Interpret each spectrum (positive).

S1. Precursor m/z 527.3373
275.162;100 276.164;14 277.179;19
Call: Composition C30H48NaO6+; not identified further. It comes off at 183 s.

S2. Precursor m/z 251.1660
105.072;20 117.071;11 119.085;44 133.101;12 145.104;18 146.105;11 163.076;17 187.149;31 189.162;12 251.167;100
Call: Composition C15H23O3+; not identified further. It comes off at 192 s.

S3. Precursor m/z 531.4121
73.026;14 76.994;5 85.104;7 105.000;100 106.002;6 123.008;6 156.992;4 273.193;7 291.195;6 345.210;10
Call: Likely formula C30H58O5S ([M+H]+, ion C30H59O5S+). Likely class: Carboxylic acids and derivatives. It comes off at 350 s.
Structure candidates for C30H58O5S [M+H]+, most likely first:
  Didodecyl 3,3'-sulphinylbispropionate, CCCCCCCCCCCCOC(=O)CC[S+]([O-])CCC(=O)OCCCCCCCCCCCC (30%)
  CCCCCCCCCCCCOC(=O)CCSCCC(=O)OCCCCCCC(O)CCCCC (4%)
  CCCCCCCCCCCCOC(=O)CCSCC(O)C(=O)OCCCCCCCCCCCC (3%)
  CCCCCCCCCCCCOC(=O)CCSCCC(=O)OCCCCCCCCCCCCO (in silico) (3%)
  something else (60%)

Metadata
MS platform: Maxis II HD Bruker q-TOF
Run details: run type: standard
Study: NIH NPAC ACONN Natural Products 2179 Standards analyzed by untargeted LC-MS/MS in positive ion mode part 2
